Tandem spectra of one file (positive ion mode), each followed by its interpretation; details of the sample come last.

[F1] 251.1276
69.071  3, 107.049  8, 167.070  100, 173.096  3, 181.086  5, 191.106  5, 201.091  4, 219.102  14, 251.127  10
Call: Ion formula C14H19O4+; adduct and structure open. It comes off at 2.5 min.
Peaks: 107.049 C7H7O+; 167.070 C9H11O3+; 181.086 C10H13O3+; 191.106 C12H15O2+; 201.091 C13H13O2+; 219.102 C13H15O3+; 251.127 C14H19O4+ (precursor)

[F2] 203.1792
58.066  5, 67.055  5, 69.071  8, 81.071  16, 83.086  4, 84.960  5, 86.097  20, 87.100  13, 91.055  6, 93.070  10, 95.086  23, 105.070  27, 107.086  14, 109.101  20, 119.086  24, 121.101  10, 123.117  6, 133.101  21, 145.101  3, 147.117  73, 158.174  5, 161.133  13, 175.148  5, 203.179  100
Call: Level 4: C15H23+. It comes off at 3.0 min.
Peaks: 67.055 C5H7+; 69.071 C5H9+; 81.071 C6H9+; 83.086 C6H11+; 91.055 C7H7+; 93.070 C7H9+; 95.086 C7H11+; 105.070 C8H9+; 107.086 C8H11+; 109.101 C8H13+; 119.086 C9H11+; 121.101 C9H13+; 123.117 C9H15+; 133.101 C10H13+; 147.117 C11H15+; 161.133 C12H17+; 175.148 C13H19+; 203.179 C15H23+ (precursor)

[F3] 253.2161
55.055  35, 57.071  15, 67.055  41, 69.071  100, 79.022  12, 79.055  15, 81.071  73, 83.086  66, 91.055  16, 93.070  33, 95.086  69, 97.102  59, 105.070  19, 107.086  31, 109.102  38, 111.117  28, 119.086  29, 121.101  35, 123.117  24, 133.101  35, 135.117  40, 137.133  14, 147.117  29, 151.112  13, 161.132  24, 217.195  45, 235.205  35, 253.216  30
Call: Ion formula C16H29O2+; adduct and structure open. Likely class: Fatty Acyls. It comes off at 2.9 min.
Peaks: 55.055 C4H7+; 57.071 C4H9+; 67.055 C5H7+; 69.071 C5H9+; 79.055 C6H7+; 81.071 C6H9+; 83.086 C6H11+; 91.055 C7H7+; 93.070 C7H9+; 95.086 C7H11+; 97.102 C7H13+; 105.070 C8H9+; 107.086 C8H11+; 109.102 C8H13+; 111.117 C8H15+; 119.086 C9H11+; 121.101 C9H13+; 123.117 C9H15+; 133.101 C10H13+; 135.117 C10H15+; 137.133 C10H17+; 151.112 C10H15O+; 217.195 C16H25+; 235.205 C16H27O+; 253.216 C16H29O2+ (precursor)

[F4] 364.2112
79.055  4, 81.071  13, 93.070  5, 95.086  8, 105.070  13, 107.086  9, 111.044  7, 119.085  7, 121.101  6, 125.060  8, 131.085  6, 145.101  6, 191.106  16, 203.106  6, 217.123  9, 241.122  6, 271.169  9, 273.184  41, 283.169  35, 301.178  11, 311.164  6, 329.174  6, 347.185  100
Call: Likely formula C20H26O5 ([M+NH4]+, ion C20H30NO5+). It comes off at 2.9 min.
Peaks: 79.055 C6H7+; 81.071 C6H9+; 93.070 C7H9+; 95.086 C7H11+; 105.070 C8H9+; 107.086 C8H11+; 111.044 C6H7O2+; 119.085 C9H11+; 121.101 C9H13+; 125.060 C7H9O2+; 131.085 C10H11+; 145.101 C11H13+; 191.106 C12H15O2+; 203.106 C13H15O2+; 217.123 C14H17O2+; 271.169 C18H23O2+; 273.184 C18H25O2+; 283.169 C19H23O2+; 301.178 C19H25O3+; 311.164 C20H23O3+; 329.174 C20H25O4+; 347.185 C20H27O5+

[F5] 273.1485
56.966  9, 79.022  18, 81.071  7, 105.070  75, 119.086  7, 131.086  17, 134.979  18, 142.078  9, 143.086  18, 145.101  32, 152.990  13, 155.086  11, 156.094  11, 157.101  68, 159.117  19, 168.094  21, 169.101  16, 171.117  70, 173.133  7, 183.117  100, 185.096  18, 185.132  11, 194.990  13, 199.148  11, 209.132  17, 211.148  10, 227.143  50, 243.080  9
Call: Ion formula C17H21O3+; adduct and structure open. It comes off at 2.7 min.
Peaks: 81.071 C6H9+; 105.070 C8H9+; 119.086 C9H11+; 131.086 C10H11+; 143.086 C11H11+; 145.101 C11H13+; 155.086 C12H11+; 157.101 C12H13+; 159.117 C12H15+; 169.101 C13H13+; 171.117 C13H15+; 173.133 C13H17+; 183.117 C14H15+; 185.096 C13H13O+; 185.132 C14H17+; 199.148 C15H19+; 209.132 C16H17+; 211.148 C16H19+; 227.143 C16H19O+

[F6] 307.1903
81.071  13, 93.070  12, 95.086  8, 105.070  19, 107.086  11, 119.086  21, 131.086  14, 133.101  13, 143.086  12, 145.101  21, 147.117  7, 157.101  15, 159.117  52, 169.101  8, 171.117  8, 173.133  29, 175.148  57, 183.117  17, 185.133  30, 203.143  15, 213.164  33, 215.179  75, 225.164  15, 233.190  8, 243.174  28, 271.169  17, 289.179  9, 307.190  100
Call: Ion formula C18H27O4+; adduct and structure open. It comes off at 2.7 min.
Peaks: 81.071 C6H9+; 93.070 C7H9+; 95.086 C7H11+; 105.070 C8H9+; 107.086 C8H11+; 119.086 C9H11+; 131.086 C10H11+; 133.101 C10H13+; 143.086 C11H11+; 145.101 C11H13+; 147.117 C11H15+; 157.101 C12H13+; 159.117 C12H15+; 171.117 C13H15+; 173.133 C13H17+; 175.148 C13H19+; 185.133 C14H17+; 203.143 C14H19O+; 213.164 C16H21+; 215.179 C16H23+; 225.164 C17H21+; 233.190 C16H25O+; 243.174 C17H23O+; 271.169 C18H23O2+; 289.179 C18H25O3+; 307.190 C18H27O4+ (precursor)

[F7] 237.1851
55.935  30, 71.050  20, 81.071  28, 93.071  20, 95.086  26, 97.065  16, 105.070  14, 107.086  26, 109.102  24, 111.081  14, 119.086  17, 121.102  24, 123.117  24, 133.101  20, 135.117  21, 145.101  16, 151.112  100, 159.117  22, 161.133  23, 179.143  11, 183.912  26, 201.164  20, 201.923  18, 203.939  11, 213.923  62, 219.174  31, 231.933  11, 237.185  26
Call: Ion formula C15H25O2+; adduct and structure open. It comes off at 3.1 min.
Peaks: 71.050 C4H7O+; 81.071 C6H9+; 93.071 C7H9+; 95.086 C7H11+; 97.065 C6H9O+; 105.070 C8H9+; 107.086 C8H11+; 109.102 C8H13+; 111.081 C7H11O+; 119.086 C9H11+; 121.102 C9H13+; 123.117 C9H15+; 133.101 C10H13+; 135.117 C10H15+; 151.112 C10H15O+; 159.117 C12H15+; 161.133 C12H17+; 179.143 C12H19O+; 201.164 C15H21+; 219.174 C15H23O+; 237.185 C15H25O2+ (precursor)

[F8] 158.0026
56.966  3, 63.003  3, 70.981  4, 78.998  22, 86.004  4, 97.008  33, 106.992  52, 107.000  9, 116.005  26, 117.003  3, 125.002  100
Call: Unknown. It comes off at 2.9 min.

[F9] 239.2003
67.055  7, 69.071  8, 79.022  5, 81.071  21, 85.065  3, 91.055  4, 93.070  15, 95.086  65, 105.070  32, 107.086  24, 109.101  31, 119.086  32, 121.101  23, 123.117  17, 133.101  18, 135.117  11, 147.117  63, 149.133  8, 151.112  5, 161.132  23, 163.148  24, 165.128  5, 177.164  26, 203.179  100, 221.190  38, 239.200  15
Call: Likely formula C15H26O2 ([M+H]+, ion C15H27O2+). Likely class: Prenol lipids. It comes off at 2.9 min.
Peaks: 67.055 C5H7+; 69.071 C5H9+; 81.071 C6H9+; 91.055 C7H7+; 93.070 C7H9+; 95.086 C7H11+; 105.070 C8H9+; 107.086 C8H11+; 109.101 C8H13+; 119.086 C9H11+; 121.101 C9H13+; 123.117 C9H15+; 135.117 C10H15+; 149.133 C11H17+; 151.112 C10H15O+; 161.132 C12H17+; 163.148 C12H19+; 165.128 C11H17O+; 177.164 C13H21+; 203.179 C15H23+; 221.190 C15H25O+; 239.200 C15H27O2+ (precursor)

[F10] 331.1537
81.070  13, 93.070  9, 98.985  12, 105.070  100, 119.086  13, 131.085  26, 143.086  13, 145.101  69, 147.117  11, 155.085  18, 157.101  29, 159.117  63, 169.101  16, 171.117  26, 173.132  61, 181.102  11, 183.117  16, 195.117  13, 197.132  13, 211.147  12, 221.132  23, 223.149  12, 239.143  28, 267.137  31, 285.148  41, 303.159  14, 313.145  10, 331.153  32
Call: Ion formula C19H23O5+; adduct and structure open. It comes off at 2.8 min.
Peaks: 81.070 C6H9+; 93.070 C7H9+; 105.070 C8H9+; 119.086 C9H11+; 131.085 C10H11+; 143.086 C11H11+; 145.101 C11H13+; 147.117 C11H15+; 155.085 C12H11+; 157.101 C12H13+; 159.117 C12H15+; 169.101 C13H13+; 171.117 C13H15+; 173.132 C13H17+; 181.102 C14H13+; 183.117 C14H15+; 195.117 C15H15+; 197.132 C15H17+; 211.147 C16H19+; 221.132 C17H17+; 223.149 C17H19+; 239.143 C17H19O+; 267.137 C18H19O2+; 285.148 C18H21O3+; 303.159 C18H23O4+; 313.145 C19H21O4+; 331.153 C19H23O5+ (precursor)

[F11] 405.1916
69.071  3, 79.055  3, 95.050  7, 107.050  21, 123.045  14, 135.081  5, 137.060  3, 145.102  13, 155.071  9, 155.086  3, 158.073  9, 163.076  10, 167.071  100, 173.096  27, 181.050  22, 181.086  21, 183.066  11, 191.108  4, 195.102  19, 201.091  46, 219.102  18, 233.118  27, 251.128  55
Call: Level 2: Fragransin B2 | C22H28O7 | [M+H]+ | COc1cc(C2OC(c3cc(OC)c(O)c(OC)c3)C(C)C2C)cc(OC)c1O. Class: Furanoid lignans. It comes off at 3.3 min.
Peaks: 69.071 C5H9+; 95.050 C6H7O+; 107.050 C7H7O+; 123.045 C7H7O2+; 135.081 C9H11O+; 137.060 C8H9O2+; 145.102 C11H13+; 155.071 C8H11O3+ (*c1cc(OC)c(O)c(OC)c1); 155.086 C12H11+; 163.076 C10H11O2+; 167.071 C9H11O3+; 173.096 C12H13O+; 181.050 C9H9O4+; 181.086 C10H13O3+; 183.066 C9H11O4+; 191.108 C12H15O2+; 195.102 C11H15O3+; 201.091 C13H13O2+; 219.102 C13H15O3+; 233.118 C14H17O3+; 251.128 C14H19O4+ (*C1OC(c2cc(OC)c(O)c(OC)c2)C(C)C1C)

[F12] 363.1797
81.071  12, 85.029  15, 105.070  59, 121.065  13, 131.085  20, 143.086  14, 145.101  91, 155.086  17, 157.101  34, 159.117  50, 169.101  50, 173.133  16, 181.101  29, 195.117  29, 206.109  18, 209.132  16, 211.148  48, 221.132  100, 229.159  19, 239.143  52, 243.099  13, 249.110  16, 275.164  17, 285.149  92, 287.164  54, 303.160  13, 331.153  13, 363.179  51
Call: Likely formula C20H26O6 ([M+H]+, ion C20H27O6+). It comes off at 3.0 min.
Peaks: 81.071 C6H9+; 85.029 C4H5O2+; 105.070 C8H9+; 121.065 C8H9O+; 131.085 C10H11+; 143.086 C11H11+; 145.101 C11H13+; 155.086 C12H11+; 157.101 C12H13+; 159.117 C12H15+; 169.101 C13H13+; 173.133 C13H17+; 181.101 C14H13+; 195.117 C15H15+; 209.132 C16H17+; 211.148 C16H19+; 221.132 C17H17+; 229.159 C16H21O+; 239.143 C17H19O+; 275.164 C17H23O3+; 285.149 C18H21O3+; 287.164 C18H23O3+; 303.160 C18H23O4+; 331.153 C19H23O5+; 363.179 C20H27O6+ (precursor)
Ranked candidates for C20H26O6 [M+H]+: C=C1CC23CC1CCC2C1(CCC(=O)O)OC(=O)C(C)C1C3C(=O)OC: 0.06; COC(=O)C1C2C3(CCC(O)C2(C)C(=O)O3)C2CCC3(C)CC12CC3=O: 0.05; gibberellin A34 methyl ester, C=C1CC23CC1CCC2C12CC(O)C(O)C(C)(C(=O)O1)C2C3C(=O)OC: 0.04; other: 0.85

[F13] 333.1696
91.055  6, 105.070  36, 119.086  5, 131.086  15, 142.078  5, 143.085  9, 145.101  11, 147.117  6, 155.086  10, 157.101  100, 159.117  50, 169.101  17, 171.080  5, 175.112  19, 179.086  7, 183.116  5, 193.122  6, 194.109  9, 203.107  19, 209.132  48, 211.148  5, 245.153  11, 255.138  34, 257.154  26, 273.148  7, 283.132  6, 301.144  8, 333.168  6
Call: Ion formula C19H25O5+; adduct and structure open. It comes off at 3.2 min.
Peaks: 91.055 C7H7+; 105.070 C8H9+; 119.086 C9H11+; 131.086 C10H11+; 143.085 C11H11+; 145.101 C11H13+; 147.117 C11H15+; 155.086 C12H11+; 157.101 C12H13+; 159.117 C12H15+; 169.101 C13H13+; 171.080 C12H11O+; 175.112 C12H15O+; 179.086 C14H11+; 183.116 C14H15+; 193.122 C12H17O2+; 203.107 C13H15O2+; 209.132 C16H17+; 211.148 C16H19+; 245.153 C16H21O2+; 255.138 C17H19O2+; 257.154 C17H21O2+; 273.148 C17H21O3+; 283.132 C18H19O3+; 301.144 C18H21O4+; 333.168 C19H25O5+ (precursor)
Ranked candidates for C19H24O5 [M+H]+: CC(C)C1OC(=O)C=C2C1=CC1OC(=O)C3(C)CCC(O)C2(C)C13: 0.06; COC1C2=C(CCCC2C)CC1C(C=O)=COC1C=C(C)C(=O)O1: 0.04; other: 0.90

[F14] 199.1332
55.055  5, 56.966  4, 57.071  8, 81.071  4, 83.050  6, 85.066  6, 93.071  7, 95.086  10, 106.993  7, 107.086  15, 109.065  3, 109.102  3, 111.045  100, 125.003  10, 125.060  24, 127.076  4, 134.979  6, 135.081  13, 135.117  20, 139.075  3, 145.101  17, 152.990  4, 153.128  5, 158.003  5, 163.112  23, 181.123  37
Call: Ion formula C11H19O3+; adduct and structure open. It comes off at 3.1 min.
Peaks: 55.055 C4H7+; 57.071 C4H9+; 83.050 C5H7O+; 85.066 C5H9O+; 93.071 C7H9+; 95.086 C7H11+; 107.086 C8H11+; 111.045 C6H7O2+; 125.060 C7H9O2+; 135.081 C9H11O+; 135.117 C10H15+; 145.101 C11H13+; 153.128 C10H17O+; 163.112 C11H15O+; 181.123 C11H17O2+

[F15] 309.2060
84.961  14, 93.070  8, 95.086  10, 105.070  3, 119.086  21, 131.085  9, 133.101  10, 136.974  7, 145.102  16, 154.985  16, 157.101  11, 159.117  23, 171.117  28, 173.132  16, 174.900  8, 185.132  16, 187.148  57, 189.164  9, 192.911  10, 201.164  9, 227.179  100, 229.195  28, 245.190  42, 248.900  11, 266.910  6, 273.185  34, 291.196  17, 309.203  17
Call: Ion formula C18H29O4+; adduct and structure open. It comes off at 2.7 min.
Peaks: 93.070 C7H9+; 95.086 C7H11+; 119.086 C9H11+; 131.085 C10H11+; 133.101 C10H13+; 145.102 C11H13+; 157.101 C12H13+; 159.117 C12H15+; 173.132 C13H17+; 187.148 C14H19+; 189.164 C14H21+; 201.164 C15H21+; 227.179 C17H23+; 229.195 C17H25+; 245.190 C17H25O+; 273.185 C18H25O2+; 291.196 C18H27O3+

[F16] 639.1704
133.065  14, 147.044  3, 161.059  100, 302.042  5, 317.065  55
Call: Ion formula C32H31O14+; adduct and structure open. Likely class: Flavonoids. It comes off at 2.8 min.
Peaks: 133.065 C9H9O+; 161.059 C10H9O2+; 317.065 C16H13O7+

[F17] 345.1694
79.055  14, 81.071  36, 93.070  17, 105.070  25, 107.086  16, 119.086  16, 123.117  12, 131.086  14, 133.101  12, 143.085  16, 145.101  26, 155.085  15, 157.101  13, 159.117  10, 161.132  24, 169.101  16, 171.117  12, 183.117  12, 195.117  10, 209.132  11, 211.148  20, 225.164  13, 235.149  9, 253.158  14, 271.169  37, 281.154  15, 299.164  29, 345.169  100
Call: Ion formula C20H25O5+; adduct and structure open. It comes off at 2.5 min.
Peaks: 79.055 C6H7+; 81.071 C6H9+; 93.070 C7H9+; 105.070 C8H9+; 107.086 C8H11+; 119.086 C9H11+; 123.117 C9H15+; 131.086 C10H11+; 133.101 C10H13+; 143.085 C11H11+; 145.101 C11H13+; 155.085 C12H11+; 157.101 C12H13+; 159.117 C12H15+; 161.132 C12H17+; 169.101 C13H13+; 171.117 C13H15+; 183.117 C14H15+; 195.117 C15H15+; 209.132 C16H17+; 211.148 C16H19+; 225.164 C17H21+; 235.149 C18H19+; 253.158 C18H21O+; 271.169 C18H23O2+; 281.154 C19H21O2+; 299.164 C19H23O3+; 345.169 C20H25O5+ (precursor)
Ranked candidates for C20H24O5 [M+H]+: CC1CCC2(C)C3(C)CCC2(OC3=O)C12CC(c1ccoc1)OC2=O: 0.05; CC1C2OC(C3=CCOC3=O)CC1(C)C1CCC=C3C(=O)OC2C31C: 0.04; CC1C2OC(C3=CC(=O)OC3)CC1(C)C1CCC=C3C(=O)OC2C31C: 0.04; CC1(C(=O)O)CCCC2(C)C3=C(CCC12)C(=O)C1=C(CC3)C(=O)OC1: 0.03; other: 0.84

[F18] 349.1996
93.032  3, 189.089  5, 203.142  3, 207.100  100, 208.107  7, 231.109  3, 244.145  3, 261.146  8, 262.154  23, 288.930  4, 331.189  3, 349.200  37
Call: Likely formula C18H30O5 ([M+Na]+, ion C18H30NaO5+). It comes off at 3.2 min.
Peaks: 189.089 C10H14NaO2+; 207.100 C10H16NaO3+; 261.146 C14H22NaO3+; 349.200 C18H30NaO5+ (precursor)

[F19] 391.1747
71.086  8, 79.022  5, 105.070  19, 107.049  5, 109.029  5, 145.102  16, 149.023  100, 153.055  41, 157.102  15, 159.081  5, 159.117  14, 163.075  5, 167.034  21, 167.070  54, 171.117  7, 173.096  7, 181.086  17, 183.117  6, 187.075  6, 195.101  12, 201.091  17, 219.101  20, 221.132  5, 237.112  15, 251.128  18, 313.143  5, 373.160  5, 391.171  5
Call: Likely formula C21H26O7 ([M+H]+, ion C21H27O7+). It comes off at 2.9 min.
Peaks: 71.086 C5H11+; 105.070 C8H9+; 107.049 C7H7O+; 109.029 C6H5O2+; 145.102 C11H13+; 149.023 C8H5O3+; 153.055 C8H9O3+; 157.102 C12H13+; 159.081 C11H11O+; 159.117 C12H15+; 163.075 C10H11O2+; 167.034 C8H7O4+; 167.070 C9H11O3+; 171.117 C13H15+; 173.096 C12H13O+; 181.086 C10H13O3+; 183.117 C14H15+; 187.075 C12H11O2+; 195.101 C11H15O3+; 201.091 C13H13O2+; 219.101 C13H15O3+; 221.132 C17H17+; 237.112 C13H17O4+; 251.128 C14H19O4+; 313.143 C19H21O4+

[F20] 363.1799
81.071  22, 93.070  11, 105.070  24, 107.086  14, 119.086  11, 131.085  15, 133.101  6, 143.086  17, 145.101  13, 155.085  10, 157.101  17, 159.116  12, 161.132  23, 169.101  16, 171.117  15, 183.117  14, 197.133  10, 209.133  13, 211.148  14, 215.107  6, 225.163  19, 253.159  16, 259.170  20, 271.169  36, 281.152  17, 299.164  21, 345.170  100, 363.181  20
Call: Likely formula C20H26O6 ([M+H]+, ion C20H27O6+). It comes off at 2.5 min.
Peaks: 81.071 C6H9+; 93.070 C7H9+; 105.070 C8H9+; 107.086 C8H11+; 119.086 C9H11+; 131.085 C10H11+; 133.101 C10H13+; 143.086 C11H11+; 145.101 C11H13+; 155.085 C12H11+; 157.101 C12H13+; 159.116 C12H15+; 161.132 C12H17+; 169.101 C13H13+; 171.117 C13H15+; 183.117 C14H15+; 197.133 C15H17+; 209.133 C16H17+; 211.148 C16H19+; 215.107 C14H15O2+; 225.163 C17H21+; 253.159 C18H21O+; 259.170 C17H23O2+; 271.169 C18H23O2+; 299.164 C19H23O3+; 345.170 C20H25O5+; 363.181 C20H27O6+ (precursor)

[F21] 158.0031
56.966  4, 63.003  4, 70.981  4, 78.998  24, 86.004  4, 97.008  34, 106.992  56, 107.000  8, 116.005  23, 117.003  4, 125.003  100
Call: No confident match or formula. It comes off at 3.2 min.

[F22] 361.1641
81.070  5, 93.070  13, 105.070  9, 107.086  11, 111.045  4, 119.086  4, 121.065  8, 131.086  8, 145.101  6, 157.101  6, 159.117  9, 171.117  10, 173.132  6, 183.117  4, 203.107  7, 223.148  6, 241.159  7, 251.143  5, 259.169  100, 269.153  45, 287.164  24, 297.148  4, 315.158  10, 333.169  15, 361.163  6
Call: Ion formula C20H25O6+; adduct and structure open. It comes off at 2.9 min.
Peaks: 81.070 C6H9+; 93.070 C7H9+; 105.070 C8H9+; 107.086 C8H11+; 111.045 C6H7O2+; 121.065 C8H9O+; 131.086 C10H11+; 145.101 C11H13+; 157.101 C12H13+; 159.117 C12H15+; 171.117 C13H15+; 173.132 C13H17+; 203.107 C13H15O2+; 223.148 C17H19+; 241.159 C17H21O+; 251.143 C18H19O+; 259.169 C17H23O2+; 269.153 C18H21O2+; 287.164 C18H23O3+; 297.148 C19H21O3+; 315.158 C19H23O4+; 333.169 C19H25O5+; 361.163 C20H25O6+ (precursor)

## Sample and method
Source: Tabernaemontana coffeoides
Mass spectrometer: Q Exactive
Material: leaves
Method: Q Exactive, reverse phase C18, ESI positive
Extract: ethyl acetate (100%)
Title: sdiv ecometabolomics toydataset
Tags: ecometabolomics
Accession: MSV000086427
